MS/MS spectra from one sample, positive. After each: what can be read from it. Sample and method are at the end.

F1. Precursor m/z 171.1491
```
72.045 Th / 401 [C3H6NO+]
83.086 Th / 117 [C6H11+]
89.072 Th / 576 [C3H9N2O+]
100.113 Th / 174 [C6H14N+]
125.108 Th / 1000 [C7H13N2+]
130.933 Th / 98
142.147 Th / 207
148.943 Th / 248
166.954 Th / 105
171.149 Th / 918 [precursor]
```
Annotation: C9H19N2O+; most likely C9H18N2O as [M+H]+. No structure assigned. Confidence 0.96. tR 21.9 min. Energy setting: 35.
Chance of each structure for C9H18N2O [M+H]+: 3-Cyclohexyl-1,1-dimethylurea, CN(C)C(=O)NC1CCCCC1, p=0.16 | none of these, p=0.84

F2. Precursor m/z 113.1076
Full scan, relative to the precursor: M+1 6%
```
56.050 Th / 39
58.066 Th / 151 [C3H8N+]
68.050 Th / 16
70.066 Th / 1000 [C4H8N+]
72.082 Th / 91 [C4H10N+]
79.055 Th / 30
81.058 Th / 24
94.066 Th / 20
96.081 Th / 747 [C6H10N+]
113.108 Th / 581 [precursor]
```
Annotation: C6H13N2+; most likely C6H12N2 as [M+H]+. No structure assigned. Confidence 0.96. tR 21.9 min. Energy setting: 35.

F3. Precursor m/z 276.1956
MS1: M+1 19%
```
57.071 Th / 158 [C4H9+]
161.096 Th / 131 [C11H13O+]
177.127 Th / 106 [C12H17O+]
217.159 Th / 68 [C15H21O+]
220.133 Th / 57 [C13H18NO2+]
233.190 Th / 151 [C16H25O+]
234.185 Th / 1000 [C15H24NO+]
252.924 Th / 60
270.935 Th / 53
276.196 Th / 348 [precursor]
```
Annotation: Composition C17H26NO2+; not identified further. Confidence 0.93. tR 21.9 min. Energy setting: 35.
Chance of each structure for C17H25NO2 [M+H]+: CC(C)(C)c1cc(C2CC(=O)N2)cc(C(C)(C)C)c1O (in silico), p=0.10 | 3-(3,5-ditert-butyl-2-hydroxyphenyl)prop-2-enamide, CC(C)(C)c1cc(C=CC(N)=O)c(O)c(C(C)(C)C)c1, p=0.03 | none of these, p=0.87

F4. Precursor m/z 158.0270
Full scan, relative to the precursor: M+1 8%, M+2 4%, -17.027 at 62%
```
53.039 Th / 12 [C4H5+]
72.081 Th / 26
77.039 Th / 50 [C6H5+ phenyl]
81.034 Th / 18 [C5H5O+]
95.050 Th / 1000 [C6H7O+]
98.097 Th / 13
105.045 Th / 311
141.000 Th / 593 [C6H5O2S+]
152.974 Th / 20
158.027 Th / 24 [precursor]
```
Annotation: Benzenesulfonamide, C6H7NO2S, [M+H]+, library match (level 2). SMILES N=S(=O)(O)c1ccccc1. tR 21.9 min. Energy setting: 35.

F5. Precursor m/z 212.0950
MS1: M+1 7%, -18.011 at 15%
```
70.066 Th / 14 [C4H8N+]
72.081 Th / 55 [C4H10N+]
90.092 Th / 101 [C4H12NO+]
95.050 Th / 11 [C6H7O+]
123.011 Th / 76 [C3H7O3S+]
141.000 Th / 15
168.069 Th / 34 [C5H14NO3S+]
170.925 Th / 26
188.936 Th / 16
212.095 Th / 1000 [precursor]
```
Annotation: Composition C7H18NO4S+; not identified further. Class: Organic sulfonic acids and derivatives. Confidence 1.00. tR 22.0 min. Energy setting: 35.
Chance of each structure for C7H17NO4S [M+H]+: C[N+](C)(CCO)CCCS(=O)(=O)[O-], p=0.30 | none of these, p=0.70

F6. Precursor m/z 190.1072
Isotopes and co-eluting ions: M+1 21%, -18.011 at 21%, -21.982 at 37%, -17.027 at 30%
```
79.007 Th / 44
88.089 Th / 42
98.061 Th / 399 [C5H8NO+]
116.071 Th / 1000 [C5H10NO2+]
135.053 Th / 46
148.943 Th / 103
149.023 Th / 137
166.954 Th / 56
177.106 Th / 51
190.108 Th / 433 [precursor]
```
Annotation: Composition C8H16NO4+; not identified further. Class: Carboxylic acids and derivatives. Confidence 1.00. tR 22.0 min. Energy setting: 35.

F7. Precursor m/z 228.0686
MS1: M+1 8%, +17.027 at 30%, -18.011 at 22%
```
71.050 Th / 225 [C4H7O+]
81.071 Th / 114 [C6H9+]
95.050 Th / 380 [C6H7O+]
95.086 Th / 286 [C7H11+]
109.102 Th / 120 [C8H13+]
128.954 Th / 166
141.001 Th / 1000 [C6H5O2S+]
170.027 Th / 708 [C7H8NO2S+]
175.148 Th / 195
193.159 Th / 139
```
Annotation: C10H14NO3S+; most likely C10H13NO3S as [M+H]+. No structure assigned. Class: Benzene and substituted derivatives. Confidence 0.92. tR 22.0 min. Energy setting: 35.
Chance of each structure for C10H13NO3S [M+H]+: N-(3-oxobutyl)benzenesulfonamide, CC(=O)CCNS(=O)(=O)c1ccccc1, p=0.16 | none of these, p=0.84

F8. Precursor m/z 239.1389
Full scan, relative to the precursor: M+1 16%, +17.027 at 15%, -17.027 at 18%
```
56.050 Th / 138 [C3H6N+]
148.112 Th / 106 [C10H14N+]
164.920 Th / 219
165.139 Th / 134 [C10H17N2+]
193.134 Th / 846 [C11H17N2O+]
194.941 Th / 170
212.128 Th / 146 [C11H18NO3+]
214.132 Th / 557
221.128 Th / 172 [C12H17N2O2+]
239.139 Th / 1000 [precursor]
```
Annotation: Composition C12H19N2O3+; not identified further. Confidence 0.93. tR 22.0 min. Energy setting: 35.

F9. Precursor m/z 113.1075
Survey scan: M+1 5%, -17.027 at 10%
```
56.050 Th / 36
58.066 Th / 134 [C3H8N+]
70.066 Th / 1000 [C4H8N+]
71.061 Th / 14
72.081 Th / 84 [C4H10N+]
79.055 Th / 36
81.058 Th / 19
94.066 Th / 26
96.081 Th / 750 [C6H10N+]
113.108 Th / 605 [precursor]
```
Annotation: C6H13N2+; most likely C6H12N2 as [M+H]+. No structure assigned. Confidence 0.96. tR 22.1 min. Energy setting: 35.

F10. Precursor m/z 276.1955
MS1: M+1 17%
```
57.071 Th / 139 [C4H9+]
161.096 Th / 123 [C11H13O+]
177.127 Th / 109 [C12H17O+]
217.159 Th / 71 [C15H21O+]
220.133 Th / 45 [C13H18NO2+]
233.190 Th / 140 [C16H25O+]
234.185 Th / 1000 [C15H24NO+]
252.924 Th / 53
270.934 Th / 53
276.196 Th / 321 [precursor]
```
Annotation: Composition C17H26NO2+; not identified further. Confidence 0.93. tR 22.1 min. Energy setting: 35.
Chance of each structure for C17H25NO2 [M+H]+: CC(C)(C)c1cc(C2CC(=O)N2)cc(C(C)(C)C)c1O (in silico), p=0.10 | 3-(3,5-ditert-butyl-2-hydroxyphenyl)prop-2-enamide, CC(C)(C)c1cc(C=CC(N)=O)c(O)c(C(C)(C)C)c1, p=0.03 | none of these, p=0.87

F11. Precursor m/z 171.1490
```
72.045 Th / 370 [C3H6NO+]
83.086 Th / 124 [C6H11+]
89.072 Th / 523 [C3H9N2O+]
100.113 Th / 174 [C6H14N+]
125.108 Th / 945 [C7H13N2+]
130.933 Th / 111
142.146 Th / 148
148.944 Th / 218
166.954 Th / 85
171.149 Th / 1000 [precursor]
```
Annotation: C9H19N2O+; most likely C9H18N2O as [M+H]+. No structure assigned. Confidence 0.96. tR 22.1 min. Energy setting: 35.
Chance of each structure for C9H18N2O [M+H]+: 3-Cyclohexyl-1,1-dimethylurea, CN(C)C(=O)NC1CCCCC1, p=0.16 | none of these, p=0.84

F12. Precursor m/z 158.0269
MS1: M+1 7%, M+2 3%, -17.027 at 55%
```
72.082 Th / 20
77.039 Th / 51 [C6H5+ phenyl]
81.034 Th / 15 [C5H5O+]
95.050 Th / 1000 [C6H7O+]
98.097 Th / 12
105.045 Th / 311
141.001 Th / 593 [C6H5O2S+]
152.974 Th / 20
158.027 Th / 24 [precursor]
```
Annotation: [M+H]+, C6H7NO2S, N=S(=O)(O)c1ccccc1, Benzenesulfonamide [level 2] A positional isomer or stereoisomer could give the same spectrum. tR 22.1 min. Energy setting: 35.

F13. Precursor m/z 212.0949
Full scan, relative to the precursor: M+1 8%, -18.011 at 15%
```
59.050 Th / 11 [C3H7O+]
70.066 Th / 14 [C4H8N+]
72.081 Th / 57 [C4H10N+]
90.092 Th / 97 [C4H12NO+]
123.011 Th / 71 [C3H7O3S+]
141.000 Th / 18
168.069 Th / 37 [C5H14NO3S+]
170.925 Th / 20
188.936 Th / 15
212.095 Th / 1000 [precursor]
```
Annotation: Composition C7H18NO4S+; not identified further. Class: Organic sulfonic acids and derivatives. Confidence 1.00. tR 22.1 min. Energy setting: 35.
Chance of each structure for C7H17NO4S [M+H]+: C[N+](C)(CCO)CCCS(=O)(=O)[O-], p=0.30 | none of these, p=0.70

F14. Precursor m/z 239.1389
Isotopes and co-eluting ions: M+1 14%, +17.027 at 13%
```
56.050 Th / 170 [C3H6N+]
164.921 Th / 239
165.139 Th / 184 [C10H17N2+]
166.123 Th / 102 [C10H16NO+]
193.134 Th / 939 [C11H17N2O+]
212.128 Th / 126 [C11H18NO3+]
212.938 Th / 98
221.129 Th / 206 [C12H17N2O2+]
230.949 Th / 142
239.139 Th / 1000 [precursor]
```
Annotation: Composition C12H19N2O3+; not identified further. Confidence 0.93. tR 22.2 min. Energy setting: 35.

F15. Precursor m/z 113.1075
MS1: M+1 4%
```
55.055 Th / 15
56.050 Th / 47 [C3H6N+]
58.066 Th / 141 [C3H8N+]
70.066 Th / 1000 [C4H8N+]
72.081 Th / 74 [C4H10N+]
79.055 Th / 35
81.058 Th / 22
94.066 Th / 19
96.081 Th / 770 [C6H10N+]
113.108 Th / 606 [precursor]
```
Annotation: C6H13N2+; most likely C6H12N2 as [M+H]+. No structure assigned. Confidence 0.96. tR 22.3 min. Energy setting: 35.

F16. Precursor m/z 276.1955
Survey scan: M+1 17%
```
57.071 Th / 132 [C4H9+]
161.096 Th / 133 [C11H13O+]
177.127 Th / 93 [C12H17O+]
217.159 Th / 73 [C15H21O+]
220.133 Th / 56 [C13H18NO2+]
233.190 Th / 138 [C16H25O+]
234.185 Th / 1000 [C15H24NO+]
252.924 Th / 45
259.169 Th / 49 [C17H23O2+]
276.196 Th / 361 [precursor]
```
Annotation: Composition C17H26NO2+; not identified further. Confidence 0.93. tR 22.3 min. Energy setting: 35.
Chance of each structure for C17H25NO2 [M+H]+: CC(C)(C)c1cc(C2CC(=O)N2)cc(C(C)(C)C)c1O (in silico), p=0.10 | 3-(3,5-ditert-butyl-2-hydroxyphenyl)prop-2-enamide, CC(C)(C)c1cc(C=CC(N)=O)c(O)c(C(C)(C)C)c1, p=0.03 | none of these, p=0.87

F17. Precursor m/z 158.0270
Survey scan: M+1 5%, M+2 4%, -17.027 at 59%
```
53.039 Th / 14 [C4H5+]
72.082 Th / 23
77.039 Th / 47 [C6H5+ phenyl]
81.034 Th / 18 [C5H5O+]
95.050 Th / 1000 [C6H7O+]
98.097 Th / 13
105.045 Th / 306
141.001 Th / 603 [C6H5O2S+]
152.974 Th / 19
158.027 Th / 21 [precursor]
```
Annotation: Putatively Benzenesulfonamide (C6H7NO2S, [M+H]+): N=S(=O)(O)c1ccccc1 Regioisomers cannot be ruled out by MS2. tR 22.3 min. Energy setting: 35.

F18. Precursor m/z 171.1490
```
72.045 Th / 439 [C3H6NO+]
83.086 Th / 159 [C6H11+]
89.071 Th / 661 [C3H9N2O+]
100.112 Th / 159 [C6H14N+]
125.107 Th / 949 [C7H13N2+]
130.933 Th / 87
142.147 Th / 191
148.943 Th / 270
166.954 Th / 121
171.149 Th / 1000 [precursor]
```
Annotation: C9H19N2O+; most likely C9H18N2O as [M+H]+. No structure assigned. Confidence 0.95. tR 22.3 min. Energy setting: 35.
Chance of each structure for C9H18N2O [M+H]+: 3-Cyclohexyl-1,1-dimethylurea, CN(C)C(=O)NC1CCCCC1, p=0.20 | none of these, p=0.80

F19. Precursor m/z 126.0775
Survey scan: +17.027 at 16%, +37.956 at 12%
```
83.017 Th / 28
84.056 Th / 42 [C3H6N3+]
85.051 Th / 109
85.077 Th / 27
126.078 Th / 1000 [precursor]
```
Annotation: Composition C4H8N5+; not identified further. Class: Triazines. Confidence 1.00. tR 22.3 min. Energy setting: 35.

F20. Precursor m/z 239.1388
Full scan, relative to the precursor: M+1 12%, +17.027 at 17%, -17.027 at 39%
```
56.050 Th / 135 [C3H6N+]
164.921 Th / 158
165.139 Th / 207 [C10H17N2+]
176.107 Th / 131 [C11H14NO+]
193.134 Th / 1000 [C11H17N2O+]
194.941 Th / 141
215.972 Th / 140
221.128 Th / 217
230.949 Th / 166
239.139 Th / 949 [precursor]
```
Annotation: Composition C12H19N2O3+; not identified further. Confidence 0.93. tR 22.5 min. Energy setting: 35.

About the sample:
Instrument: Q Exactive
Method: HILIC positive mode DDA
Run type: blank
Study: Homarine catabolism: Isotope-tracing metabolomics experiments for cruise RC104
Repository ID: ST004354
